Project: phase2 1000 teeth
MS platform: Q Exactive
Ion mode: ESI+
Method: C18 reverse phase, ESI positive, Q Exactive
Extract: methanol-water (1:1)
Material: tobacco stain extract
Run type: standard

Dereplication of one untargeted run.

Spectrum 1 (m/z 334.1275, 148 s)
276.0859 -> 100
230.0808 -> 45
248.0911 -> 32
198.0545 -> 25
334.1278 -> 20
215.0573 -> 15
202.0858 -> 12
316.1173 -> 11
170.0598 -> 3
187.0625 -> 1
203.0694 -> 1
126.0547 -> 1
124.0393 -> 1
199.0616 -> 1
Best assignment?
Likely formula C17H19NO6 ([M+H]+, ion C17H20NO6+). Confidence 0.98.
Peak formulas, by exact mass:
  198.0545 = C12H8NO2+ (C5H12O4 lost)
  202.0858 = C12H12NO2+ (C5H8O4 lost)
  215.0573 = C12H9NO3+•
  230.0808 = C13H12NO3+ (C4H8O3 lost)
  248.0911 = C13H14NO4+ (C4H6O2 lost)
  276.0859 = C14H14NO5+ (C3H6O lost)
  316.1173 = C17H18NO5+ (H2O lost)
  334.1278 = precursor

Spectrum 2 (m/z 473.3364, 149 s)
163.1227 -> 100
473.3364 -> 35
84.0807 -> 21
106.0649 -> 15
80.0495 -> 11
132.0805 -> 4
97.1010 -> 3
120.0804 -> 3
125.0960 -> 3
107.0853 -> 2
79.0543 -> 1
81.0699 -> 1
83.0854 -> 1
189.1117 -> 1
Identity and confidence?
Best ion formula, uncertain: C28H45N2O4+. Confidence 0.79.
Peak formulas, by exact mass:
  80.0495 = C5H6N+
  84.0807 = C5H10N+
  106.0649 = C7H8N+
  132.0805 = C9H10N+
  163.1227 = C10H15N2+
  473.3364 = precursor

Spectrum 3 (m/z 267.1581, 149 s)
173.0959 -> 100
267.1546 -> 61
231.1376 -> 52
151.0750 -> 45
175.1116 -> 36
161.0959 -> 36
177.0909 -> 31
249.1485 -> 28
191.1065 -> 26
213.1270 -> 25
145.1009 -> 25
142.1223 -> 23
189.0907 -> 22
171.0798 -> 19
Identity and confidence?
No confident match or formula.

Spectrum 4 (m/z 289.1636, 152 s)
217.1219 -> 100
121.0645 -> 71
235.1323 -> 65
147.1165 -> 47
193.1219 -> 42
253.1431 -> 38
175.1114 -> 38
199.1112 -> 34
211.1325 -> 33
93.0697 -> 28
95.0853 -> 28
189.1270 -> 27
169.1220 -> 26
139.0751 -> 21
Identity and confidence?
Likely formula C14H24O6 ([M+H]+, ion C14H25O6+). Confidence 0.99.
Peak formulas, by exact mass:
  93.0697 = C7H9+ (C7H16O6 lost)
  95.0853 = C7H11+ (C7H14O6 lost)
  121.0645 = C8H9O+ (C6H16O5 lost)
  139.0751 = C8H11O2+ (C6H14O4 lost)
  147.1165 = C11H15+ (C3H10O6 lost)
  169.1220 = C10H17O2+ (C4H8O4 lost)
  175.1114 = C12H15O+ (C2H10O5 lost)
  189.1270 = C13H17O+ (CH8O5 lost)
  193.1219 = C12H17O2+ (C2H8O4 lost)
  199.1112 = C14H15O+ (H10O5 lost)
  211.1325 = C12H19O3+ (C2H6O3 lost)
  217.1219 = C14H17O2+ (H8O4 lost)
  235.1323 = C14H19O3+ (3 H2O lost)
  253.1431 = C14H21O4+ (2 H2O lost)
Structure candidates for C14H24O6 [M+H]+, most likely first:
  3,10-dihydroxy-4,9-dimethyldodec-6-enedioic acid, CC(CC=CCC(C)C(O)CC(=O)O)C(O)CC(=O)O 0.30
  not listed 0.70

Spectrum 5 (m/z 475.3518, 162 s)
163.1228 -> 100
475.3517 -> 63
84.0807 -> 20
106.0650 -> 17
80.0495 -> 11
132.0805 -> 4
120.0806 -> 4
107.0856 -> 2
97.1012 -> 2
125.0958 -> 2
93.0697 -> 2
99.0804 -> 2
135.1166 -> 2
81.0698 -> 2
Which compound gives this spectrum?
Composition C28H47N2O4+; not identified further. Confidence 0.92.
Peak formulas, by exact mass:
  80.0495 = C5H6N+
  84.0807 = C5H10N+
  106.0650 = C7H8N+
  132.0805 = C9H10N+
  163.1228 = C10H15N2+
  475.3517 = precursor

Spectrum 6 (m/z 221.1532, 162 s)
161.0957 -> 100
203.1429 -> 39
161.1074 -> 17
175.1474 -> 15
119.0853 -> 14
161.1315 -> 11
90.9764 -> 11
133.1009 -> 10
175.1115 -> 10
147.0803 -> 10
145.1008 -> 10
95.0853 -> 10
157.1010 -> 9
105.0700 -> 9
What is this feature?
Composition C14H21O2+; not identified further. Confidence 1.00.
Peak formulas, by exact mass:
  95.0853 = C7H11+ (C7H10O2 lost)
  105.0700 = C8H9+ (C6H12O2 lost)
  119.0853 = C9H11+ (C5H10O2 lost)
  133.1009 = C10H13+ (C4H8O2 lost)
  145.1008 = C11H13+ (C3H8O2 lost)
  147.0803 = C10H11O+ (C4H10O lost)
  157.1010 = C12H13+ (C2H8O2 lost)
  161.0957 = C11H13O+ (C3H8O lost)
  161.1315 = C12H17+ (C2H4O2 lost)
  175.1115 = C12H15O+ (C2H6O lost)
  175.1474 = C13H19+ (CH2O2 lost)
  203.1429 = C14H19O+ (H2O lost)

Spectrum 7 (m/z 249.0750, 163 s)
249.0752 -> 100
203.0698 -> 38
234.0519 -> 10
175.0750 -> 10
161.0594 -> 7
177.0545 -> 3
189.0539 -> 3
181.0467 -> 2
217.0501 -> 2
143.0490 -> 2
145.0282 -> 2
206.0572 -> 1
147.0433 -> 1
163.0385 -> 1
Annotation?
Likely formula C13H12O5 ([M+H]+, ion C13H13O5+). Confidence 0.96.
Peak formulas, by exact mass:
  143.0490 = C10H7O+ (C3H6O4 lost)
  145.0282 = C9H5O2+ (C4H8O3 lost)
  161.0594 = C10H9O2+ (C3H4O3 lost)
  175.0750 = C11H11O2+ (C2H2O3 lost)
  177.0545 = C10H9O3+ (C3H4O2 lost)
  189.0539 = C11H9O3+ (C2H4O2 lost)
  203.0698 = C12H11O3+ (CH2O2 lost)
  234.0519 = C12H10O5+•
  249.0752 = precursor

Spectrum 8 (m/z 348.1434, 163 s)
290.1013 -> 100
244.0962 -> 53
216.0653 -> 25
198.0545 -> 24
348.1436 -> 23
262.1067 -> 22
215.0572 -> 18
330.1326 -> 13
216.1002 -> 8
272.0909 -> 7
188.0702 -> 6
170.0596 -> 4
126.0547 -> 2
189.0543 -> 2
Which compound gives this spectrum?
Likely formula C18H21NO6 ([M+H]+, ion C18H22NO6+). Confidence 0.95.
Peak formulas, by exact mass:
  188.0702 = C11H10NO2+ (C7H12O4 lost)
  198.0545 = C12H8NO2+ (C6H14O4 lost)
  215.0572 = C12H9NO3+•
  216.0653 = C12H10NO3+ (C6H12O3 lost)
  244.0962 = C14H14NO3+ (C4H8O3 lost)
  262.1067 = C14H16NO4+ (C4H6O2 lost)
  272.0909 = C15H14NO4+ (C3H8O2 lost)
  290.1013 = C15H16NO5+ (C3H6O lost)
  330.1326 = C18H20NO5+ (H2O lost)
  348.1436 = precursor

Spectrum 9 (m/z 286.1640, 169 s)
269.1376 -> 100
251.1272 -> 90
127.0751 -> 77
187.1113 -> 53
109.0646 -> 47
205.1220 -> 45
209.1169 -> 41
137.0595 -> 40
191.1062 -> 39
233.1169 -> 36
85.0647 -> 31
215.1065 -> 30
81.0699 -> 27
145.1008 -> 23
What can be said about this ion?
Likely formula C14H20O5 ([M+NH4]+, ion C14H24NO5+). Confidence 0.99.
Peak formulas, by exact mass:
  81.0699 = C6H9+
  85.0647 = C5H9O+
  109.0646 = C7H9O+ (C7H15NO4 lost)
  127.0751 = C7H11O2+ (C7H13NO3 lost)
  137.0595 = C8H9O2+ (C6H15NO3 lost)
  145.1008 = C11H13+ (C3H11NO5 lost)
  187.1113 = C13H15O+ (CH9NO4 lost)
  191.1062 = C12H15O2+ (C2H9NO3 lost)
  205.1220 = C13H17O2+ (CH7NO3 lost)
  209.1169 = C12H17O3+ (C2H7NO2 lost)
  215.1065 = C14H15O2+ (H9NO3 lost)
  233.1169 = C14H17O3+ (2 H2O + NH3 lost)
  251.1272 = C14H19O4+ (H2O + NH3 lost)
  269.1376 = C14H21O5+ (NH3 lost)

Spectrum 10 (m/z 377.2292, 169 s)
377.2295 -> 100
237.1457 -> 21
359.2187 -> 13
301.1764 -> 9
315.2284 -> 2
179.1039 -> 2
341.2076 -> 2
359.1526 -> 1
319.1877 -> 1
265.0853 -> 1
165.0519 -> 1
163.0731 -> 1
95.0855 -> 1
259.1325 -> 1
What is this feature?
Likely formula C20H34O5 ([M+Na]+, ion C20H34NaO5+). Confidence 0.94.
Peak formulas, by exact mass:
  165.0519 = C7H10NaO3+
  179.1039 = C9H16NaO2+ (C11H18O3 lost)
  237.1457 = C12H22NaO3+ (C8H12O2 lost)
  301.1764 = C17H26NaO3+ (C3H8O2 lost)
  315.2284 = C19H32NaO2+ (CH2O3 lost)
  319.1877 = C17H28NaO4+ (C3H6O lost)
  359.2187 = C20H32NaO4+ (H2O lost)
  377.2295 = precursor
Structure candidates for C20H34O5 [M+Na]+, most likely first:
  CCC(O)C(C)C=CC(=O)C(C)CC(C)C1OC(=O)C(C)C(O)C1C (in silico) 0.12
  CC(=O)CCC(C=CC(C)(O)CC(O)C=C(C)CCC(=O)O)C(C)C 0.05
  CCC1OC(=O)C(C)=CC(C)C(O)C(C)CCC(=O)C(C)C(O)C1C 0.03
  not listed 0.80

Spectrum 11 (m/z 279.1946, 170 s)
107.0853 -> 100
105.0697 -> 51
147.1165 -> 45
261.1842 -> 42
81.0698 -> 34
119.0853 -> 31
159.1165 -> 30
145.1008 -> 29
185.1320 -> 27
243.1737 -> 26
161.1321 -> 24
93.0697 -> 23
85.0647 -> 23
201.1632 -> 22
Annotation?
Composition C17H27O3+; not identified further. Confidence 1.00.
Peak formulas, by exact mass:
  81.0698 = C6H9+ (C11H18O3 lost)
  85.0647 = C5H9O+ (C12H18O2 lost)
  93.0697 = C7H9+ (C10H18O3 lost)
  105.0697 = C8H9+ (C9H18O3 lost)
  107.0853 = C8H11+ (C9H16O3 lost)
  119.0853 = C9H11+ (C8H16O3 lost)
  145.1008 = C11H13+ (C6H14O3 lost)
  147.1165 = C11H15+ (C6H12O3 lost)
  159.1165 = C12H15+ (C5H12O3 lost)
  161.1321 = C12H17+ (C5H10O3 lost)
  185.1320 = C14H17+ (C3H10O3 lost)
  201.1632 = C15H21+ (C2H6O3 lost)
  243.1737 = C17H23O+ (2 H2O lost)
  261.1842 = C17H25O2+ (H2O lost)

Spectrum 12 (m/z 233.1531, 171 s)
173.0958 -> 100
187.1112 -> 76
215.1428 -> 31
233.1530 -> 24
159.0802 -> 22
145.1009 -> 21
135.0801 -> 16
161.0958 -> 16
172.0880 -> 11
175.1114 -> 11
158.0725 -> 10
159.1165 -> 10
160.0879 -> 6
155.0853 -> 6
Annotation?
Composition C15H21O2+; not identified further. Confidence 1.00.
Peak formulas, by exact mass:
  135.0801 = C9H11O+ (C6H10O lost)
  145.1009 = C11H13+ (C4H8O2 lost)
  155.0853 = C12H11+ (C3H10O2 lost)
  158.0725 = C11H10O+•
  159.0802 = C11H11O+ (C4H10O lost)
  159.1165 = C12H15+ (C3H6O2 lost)
  161.0958 = C11H13O+ (C4H8O lost)
  172.0880 = C12H12O+•
  173.0958 = C12H13O+ (C3H8O lost)
  175.1114 = C12H15O+ (C3H6O lost)
  187.1112 = C13H15O+ (C2H6O lost)
  215.1428 = C15H19O+ (H2O lost)
  233.1530 = precursor

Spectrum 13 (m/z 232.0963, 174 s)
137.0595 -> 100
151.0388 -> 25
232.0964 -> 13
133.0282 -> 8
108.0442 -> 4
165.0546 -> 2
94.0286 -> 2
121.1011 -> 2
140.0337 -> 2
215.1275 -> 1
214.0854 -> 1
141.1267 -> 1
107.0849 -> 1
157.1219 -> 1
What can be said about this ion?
Composition C13H14NO3+; not identified further. Confidence 0.99.
Peak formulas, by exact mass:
  133.0282 = C8H5O2+ (C5H9NO lost)
  137.0595 = C8H9O2+ (C5H5NO lost)
  151.0388 = C8H7O3+ (C5H7N lost)
  232.0964 = precursor

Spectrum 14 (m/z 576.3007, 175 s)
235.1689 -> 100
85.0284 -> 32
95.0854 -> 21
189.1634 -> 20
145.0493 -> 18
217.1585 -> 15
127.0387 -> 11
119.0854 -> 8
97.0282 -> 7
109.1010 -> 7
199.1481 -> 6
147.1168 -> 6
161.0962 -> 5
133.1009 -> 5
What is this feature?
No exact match. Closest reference: jasminoside R, CC1=C(C(=O)OC2OC(COC3OC(CO)C(O)C(O)C3O)C(O)C(O)C2O)C(C)(C)CC=C1 ([M+NH4]+ 508.2389), shifted by +68.0626 (+C5H8). 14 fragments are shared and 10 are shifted. Likely C27H42O12, observed as [M+NH4]+. The scaffold is a hypothesis.
Peak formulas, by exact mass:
  85.0284 = C4H5O2+
  95.0854 = C7H11+
  97.0282 = C5H5O2+
  109.1010 = C8H13+
  119.0854 = C9H11+
  127.0387 = C6H7O3+
  133.1009 = C10H13+
  145.0493 = C6H9O4+
  147.1168 = C11H15+
  189.1634 = C14H21+
  217.1585 = C15H21O+
  235.1689 = C15H23O2+

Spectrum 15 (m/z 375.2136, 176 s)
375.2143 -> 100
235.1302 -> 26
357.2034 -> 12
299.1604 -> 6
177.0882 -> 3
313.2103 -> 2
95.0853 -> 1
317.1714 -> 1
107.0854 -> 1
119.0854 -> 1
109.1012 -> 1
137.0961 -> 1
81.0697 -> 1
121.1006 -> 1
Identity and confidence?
Likely formula C20H32O5 ([M+Na]+, ion C20H32NaO5+). Confidence 0.96.
Peak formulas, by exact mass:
  81.0697 = C6H9+
  95.0853 = C7H11+
  107.0854 = C8H11+
  109.1012 = C8H13+
  119.0854 = C9H11+
  137.0961 = C9H13O+
  177.0882 = C9H14NaO2+ (C11H18O3 lost)
  235.1302 = C12H20NaO3+ (C8H12O2 lost)
  299.1604 = C17H24NaO3+ (C3H8O2 lost)
  317.1714 = C17H26NaO4+ (C3H6O lost)
  357.2034 = C20H30NaO4+ (H2O lost)
  375.2143 = precursor
Structure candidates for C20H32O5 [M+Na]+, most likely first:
  Neorustmicin D, CCC1OC(=O)C(C)C(O)C(=O)CC(C)=CC(C)C(O)C(C)=CC1C 0.15
  Neorustmicin C, CCC1OC(=O)C(C)C(O)C(C)=CC(=O)CC(C)C(O)C(C)=CC1C 0.07
  not listed 0.78

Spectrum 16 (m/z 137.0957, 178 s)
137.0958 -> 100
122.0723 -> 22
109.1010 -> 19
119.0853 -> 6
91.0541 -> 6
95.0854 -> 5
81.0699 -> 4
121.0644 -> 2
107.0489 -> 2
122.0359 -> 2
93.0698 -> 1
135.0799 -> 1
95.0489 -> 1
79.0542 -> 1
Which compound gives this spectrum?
Composition C9H13O+; not identified further. Confidence 1.00.
Peak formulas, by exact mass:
  81.0699 = C6H9+ (C3H4O lost)
  91.0541 = C7H7+ (C2H6O lost)
  93.0698 = C7H9+ (C2H4O lost)
  95.0854 = C7H11+ (C2H2O lost)
  107.0489 = C7H7O+ (C2H6 lost)
  109.1010 = C8H13+ (CO lost)
  119.0853 = C9H11+ (H2O lost)
  121.0644 = C8H9O+ (CH4 lost)
  122.0723 = C8H10O+•
  137.0958 = precursor

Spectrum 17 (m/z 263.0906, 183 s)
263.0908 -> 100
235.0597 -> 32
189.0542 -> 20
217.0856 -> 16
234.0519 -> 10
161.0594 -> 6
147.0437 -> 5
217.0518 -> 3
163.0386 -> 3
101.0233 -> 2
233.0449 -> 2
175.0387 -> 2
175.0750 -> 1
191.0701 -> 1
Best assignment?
Composition C14H15O5+; not identified further. Confidence 0.99.
Peak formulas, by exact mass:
  101.0233 = C4H5O3+ (C10H10O2 lost)
  147.0437 = C9H7O2+ (C5H8O3 lost)
  161.0594 = C10H9O2+ (C4H6O3 lost)
  163.0386 = C9H7O3+ (C5H8O2 lost)
  175.0387 = C10H7O3+ (C4H8O2 lost)
  175.0750 = C11H11O2+ (C3H4O3 lost)
  189.0542 = C11H9O3+ (C3H6O2 lost)
  217.0856 = C13H13O3+ (CH2O2 lost)
  233.0449 = C12H9O5+ (C2H6 lost)
  234.0519 = C12H10O5+•
  235.0597 = C12H11O5+ (C2H4 lost)
  263.0908 = precursor

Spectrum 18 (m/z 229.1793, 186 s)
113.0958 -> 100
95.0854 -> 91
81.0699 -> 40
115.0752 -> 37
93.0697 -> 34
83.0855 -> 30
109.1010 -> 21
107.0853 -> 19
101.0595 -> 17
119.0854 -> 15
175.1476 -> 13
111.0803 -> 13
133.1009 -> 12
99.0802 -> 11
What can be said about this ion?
Likely formula C13H24O3 ([M+H]+, ion C13H25O3+). Confidence 0.94.
Peak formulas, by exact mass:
  81.0699 = C6H9+ (C7H16O3 lost)
  83.0855 = C6H11+ (C7H14O3 lost)
  93.0697 = C7H9+ (C6H16O3 lost)
  95.0854 = C7H11+ (C6H14O3 lost)
  99.0802 = C6H11O+ (C7H14O2 lost)
  101.0595 = C5H9O2+ (C8H16O lost)
  107.0853 = C8H11+ (C5H14O3 lost)
  109.1010 = C8H13+ (C5H12O3 lost)
  111.0803 = C7H11O+ (C6H14O2 lost)
  113.0958 = C7H13O+ (C6H12O2 lost)
  115.0752 = C6H11O2+ (C7H14O lost)
  119.0854 = C9H11+ (C4H14O3 lost)
  133.1009 = C10H13+ (C3H12O3 lost)
  175.1476 = C13H19+ (3 H2O lost)

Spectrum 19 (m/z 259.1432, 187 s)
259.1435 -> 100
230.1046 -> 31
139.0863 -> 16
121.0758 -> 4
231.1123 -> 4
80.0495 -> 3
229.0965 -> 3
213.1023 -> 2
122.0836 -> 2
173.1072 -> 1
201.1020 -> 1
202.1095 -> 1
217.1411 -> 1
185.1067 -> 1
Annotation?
Likely formula C15H18N2O2 ([M+H]+, ion C15H19N2O2+). Confidence 0.98.
Peak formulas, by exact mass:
  80.0495 = C5H6N+ (C10H13NO2 lost)
  121.0758 = C7H9N2+ (C8H10O2 lost)
  139.0863 = C7H11N2O+ (C8H8O lost)
  213.1023 = C13H13N2O+ (C2H6O lost)
  229.0965 = C13H13N2O2+ (C2H6 lost)
  230.1046 = C13H14N2O2+•
  231.1123 = C13H15N2O2+ (C2H4 lost)
  259.1435 = precursor

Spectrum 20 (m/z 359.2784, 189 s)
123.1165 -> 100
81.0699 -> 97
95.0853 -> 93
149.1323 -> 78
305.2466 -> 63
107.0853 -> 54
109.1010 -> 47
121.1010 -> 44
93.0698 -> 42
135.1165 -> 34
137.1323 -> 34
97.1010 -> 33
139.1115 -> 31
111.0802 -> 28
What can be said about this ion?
Likely formula C20H38O5 ([M+H]+, ion C20H39O5+). Confidence 0.71.
Peak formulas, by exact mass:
  81.0699 = C6H9+
  93.0698 = C7H9+
  95.0853 = C7H11+
  97.1010 = C7H13+
  107.0853 = C8H11+
  109.1010 = C8H13+
  111.0802 = C7H11O+
  121.1010 = C9H13+
  123.1165 = C9H15+
  135.1165 = C10H15+
  137.1323 = C10H17+
  139.1115 = C9H15O+
  149.1323 = C11H17+
  305.2466 = C20H33O2+ (3 H2O lost)

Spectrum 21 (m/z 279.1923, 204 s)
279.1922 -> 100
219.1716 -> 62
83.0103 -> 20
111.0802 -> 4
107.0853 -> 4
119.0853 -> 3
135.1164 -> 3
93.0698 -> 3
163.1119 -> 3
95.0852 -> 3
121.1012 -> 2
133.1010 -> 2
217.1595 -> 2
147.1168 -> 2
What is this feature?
Composition C15H28NaO3+; not identified further. Another ion of the same compound would help confirm this. Confidence 0.96.
Peak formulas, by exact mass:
  83.0103 = C2H4NaO2+ (C13H24O lost)
  93.0698 = C7H9+ (C8H19NaO3 lost)
  95.0852 = C7H11+ (C8H17NaO3 lost)
  107.0853 = C8H11+ (C7H17NaO3 lost)
  111.0802 = C7H11O+ (C8H17NaO2 lost)
  119.0853 = C9H11+ (C6H17NaO3 lost)
  135.1164 = C10H15+ (C5H13NaO3 lost)
  219.1716 = C13H24NaO+ (C2H4O2 lost)
  279.1922 = precursor

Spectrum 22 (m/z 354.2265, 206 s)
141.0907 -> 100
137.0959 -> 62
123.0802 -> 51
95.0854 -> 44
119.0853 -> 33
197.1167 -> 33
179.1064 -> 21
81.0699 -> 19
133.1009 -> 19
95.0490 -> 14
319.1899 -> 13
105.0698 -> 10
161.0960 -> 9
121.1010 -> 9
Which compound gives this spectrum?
Likely formula C19H28O5 ([M+NH4]+, ion C19H32NO5+). Confidence 0.99.
Peak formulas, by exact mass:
  81.0699 = C6H9+
  95.0490 = C6H7O+
  95.0854 = C7H11+
  105.0698 = C8H9+
  119.0853 = C9H11+
  121.1010 = C9H13+
  123.0802 = C8H11O+
  133.1009 = C10H13+
  137.0959 = C9H13O+
  141.0907 = C8H13O2+
  161.0960 = C11H13O+ (C8H19NO4 lost)
  179.1064 = C11H15O2+ (C8H17NO3 lost)
  197.1167 = C11H17O3+ (C8H15NO2 lost)
  319.1899 = C19H27O4+ (H2O + NH3 lost)

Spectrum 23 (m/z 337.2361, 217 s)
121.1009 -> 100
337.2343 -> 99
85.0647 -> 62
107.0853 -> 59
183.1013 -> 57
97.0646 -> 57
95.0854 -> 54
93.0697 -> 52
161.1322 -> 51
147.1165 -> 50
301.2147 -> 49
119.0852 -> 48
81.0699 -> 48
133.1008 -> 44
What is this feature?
No annotation.

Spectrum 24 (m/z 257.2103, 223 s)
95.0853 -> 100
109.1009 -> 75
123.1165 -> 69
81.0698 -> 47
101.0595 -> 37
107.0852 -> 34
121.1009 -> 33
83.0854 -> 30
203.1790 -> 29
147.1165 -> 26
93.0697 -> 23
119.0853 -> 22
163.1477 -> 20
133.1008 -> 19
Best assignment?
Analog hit: Brassylic acid | O=C(O)CCCCCCCCCCCC(=O)O | [M+H-H2O]+ | delta +30.0470 | +C2H6. (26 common, 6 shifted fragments) Ion formula C15H29O3+. Treat the relationship as a lead only.
Peak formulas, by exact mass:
  81.0698 = C6H9+ (C9H20O3 lost)
  83.0854 = C6H11+ (C9H18O3 lost)
  93.0697 = C7H9+ (C8H20O3 lost)
  95.0853 = C7H11+ (C8H18O3 lost)
  101.0595 = C5H9O2+ (C10H20O lost)
  107.0852 = C8H11+ (C7H18O3 lost)
  109.1009 = C8H13+ (C7H16O3 lost)
  119.0853 = C9H11+ (C6H18O3 lost)
  121.1009 = C9H13+ (C6H16O3 lost)
  123.1165 = C9H15+ (C6H14O3 lost)
  163.1477 = C12H19+ (C3H10O3 lost)
  203.1790 = C15H23+ (3 H2O lost)

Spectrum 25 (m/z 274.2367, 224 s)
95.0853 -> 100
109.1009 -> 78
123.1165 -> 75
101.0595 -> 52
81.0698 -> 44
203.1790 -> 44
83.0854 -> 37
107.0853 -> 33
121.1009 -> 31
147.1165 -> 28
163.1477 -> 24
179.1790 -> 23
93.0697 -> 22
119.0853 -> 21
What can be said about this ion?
Likely formula C15H28O3 ([M+NH4]+, ion C15H32NO3+). Likely class: Prenol lipids. Confidence 0.95.
Peak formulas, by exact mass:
  81.0698 = C6H9+ (C9H23NO3 lost)
  83.0854 = C6H11+ (C9H21NO3 lost)
  93.0697 = C7H9+ (C8H23NO3 lost)
  95.0853 = C7H11+ (C8H21NO3 lost)
  101.0595 = C5H9O2+ (C10H23NO lost)
  107.0853 = C8H11+ (C7H21NO3 lost)
  109.1009 = C8H13+ (C7H19NO3 lost)
  119.0853 = C9H11+ (C6H21NO3 lost)
  121.1009 = C9H13+ (C6H19NO3 lost)
  123.1165 = C9H15+ (C6H17NO3 lost)
  147.1165 = C11H15+ (C4H17NO3 lost)
  163.1477 = C12H19+ (C3H13NO3 lost)
  179.1790 = C13H23+ (C2H9NO3 lost)
  203.1790 = C15H23+ (H9NO3 lost)

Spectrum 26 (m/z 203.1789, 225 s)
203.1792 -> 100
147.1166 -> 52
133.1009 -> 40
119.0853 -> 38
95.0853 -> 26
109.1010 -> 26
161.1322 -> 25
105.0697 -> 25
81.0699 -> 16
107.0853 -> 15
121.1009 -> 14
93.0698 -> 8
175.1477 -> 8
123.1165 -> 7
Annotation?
Composition C15H23+; not identified further. Confidence 1.00. Co-elutes with 24, which gives this ion as a fragment: possibly formed in the source.
Peak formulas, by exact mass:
  81.0699 = C6H9+ (C9H14 lost)
  93.0698 = C7H9+ (C8H14 lost)
  95.0853 = C7H11+ (C8H12 lost)
  105.0697 = C8H9+ (C7H14 lost)
  107.0853 = C8H11+ (C7H12 lost)
  109.1010 = C8H13+ (C7H10 lost)
  119.0853 = C9H11+ (C6H12 lost)
  121.1009 = C9H13+ (C6H10 lost)
  123.1165 = C9H15+ (C6H8 lost)
  133.1009 = C10H13+ (C5H10 lost)
  147.1166 = C11H15+ (C4H8 lost)
  161.1322 = C12H17+ (C3H6 lost)
  175.1477 = C13H19+ (C2H4 lost)
  203.1792 = precursor

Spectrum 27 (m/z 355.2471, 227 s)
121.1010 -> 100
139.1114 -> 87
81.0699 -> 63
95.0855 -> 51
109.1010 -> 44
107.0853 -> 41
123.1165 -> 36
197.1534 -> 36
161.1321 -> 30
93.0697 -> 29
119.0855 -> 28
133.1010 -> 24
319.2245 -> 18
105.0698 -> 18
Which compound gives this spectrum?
Composition C20H35O5+; not identified further. Another ion of the same compound would help confirm this. Confidence 0.98.
Peak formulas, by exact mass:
  81.0699 = C6H9+
  93.0697 = C7H9+
  95.0855 = C7H11+
  105.0698 = C8H9+
  107.0853 = C8H11+
  109.1010 = C8H13+
  119.0855 = C9H11+
  121.1010 = C9H13+
  123.1165 = C9H15+
  133.1010 = C10H13+
  139.1114 = C9H15O+
  161.1321 = C12H17+ (C8H18O5 lost)
  197.1534 = C12H21O2+ (C8H14O3 lost)

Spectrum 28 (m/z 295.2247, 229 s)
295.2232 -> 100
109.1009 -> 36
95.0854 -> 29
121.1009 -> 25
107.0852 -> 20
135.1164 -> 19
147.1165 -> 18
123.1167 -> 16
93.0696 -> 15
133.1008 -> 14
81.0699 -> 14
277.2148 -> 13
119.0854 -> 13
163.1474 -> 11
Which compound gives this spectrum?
Not annotated.

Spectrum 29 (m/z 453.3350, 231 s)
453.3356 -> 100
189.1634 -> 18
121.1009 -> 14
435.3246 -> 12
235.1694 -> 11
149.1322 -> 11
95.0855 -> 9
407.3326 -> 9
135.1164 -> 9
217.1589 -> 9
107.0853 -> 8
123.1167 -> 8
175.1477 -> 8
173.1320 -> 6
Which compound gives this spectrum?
Composition C30H45O3+; not identified further. Confidence 1.00.
Peak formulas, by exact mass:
  95.0855 = C7H11+
  107.0853 = C8H11+
  121.1009 = C9H13+
  123.1167 = C9H15+
  135.1164 = C10H15+
  149.1322 = C11H17+
  173.1320 = C13H17+
  175.1477 = C13H19+
  189.1634 = C14H21+
  217.1589 = C15H21O+
  235.1694 = C15H23O2+
  435.3246 = C30H43O2+ (H2O lost)
  453.3356 = precursor
Structure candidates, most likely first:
  enoxolone, CC1(C(=O)O)CCC2(C)CCC3(C)C(=CC(=O)C4C5(C)CCC(O)C(C)(C)C5CCC43C)C2C1 as [M+H-H2O]+ 0.15
  CC1(C)CCC2(C(=O)O)CCC3(C)C(C(=O)C=C4C5(C)CC=CC(C)(C)C5CCC43C)C2C1 as [M+H]+ 0.07
  C=C(C)C1CCC2(C(=O)O)CCC3(C)C(CCC4C5(C)CCC(=O)C(C)(C)C5C(O)CC43C)C12 as [M+H-H2O]+ 0.06
  CC1(C(=O)O)CCC2(C)CCC3(C)C(=C2C1)CC(=O)C1C2(C)CC=CC(C)(C)C2CCC13C as [M+H]+ (in silico) 0.04
  not listed 0.68

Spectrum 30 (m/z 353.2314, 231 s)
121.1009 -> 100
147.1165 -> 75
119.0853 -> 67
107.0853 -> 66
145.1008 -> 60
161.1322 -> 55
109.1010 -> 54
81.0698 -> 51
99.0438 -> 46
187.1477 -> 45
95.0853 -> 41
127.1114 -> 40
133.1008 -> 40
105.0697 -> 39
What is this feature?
Composition C20H33O5+; not identified further. Confidence 1.00.
Peak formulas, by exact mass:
  81.0698 = C6H9+
  95.0853 = C7H11+
  99.0438 = C5H7O2+
  105.0697 = C8H9+
  107.0853 = C8H11+
  109.1010 = C8H13+
  119.0853 = C9H11+
  121.1009 = C9H13+
  127.1114 = C8H15O+
  133.1008 = C10H13+
  145.1008 = C11H13+
  147.1165 = C11H15+
  161.1322 = C12H17+ (C8H16O5 lost)
  187.1477 = C14H19+ (C6H14O5 lost)
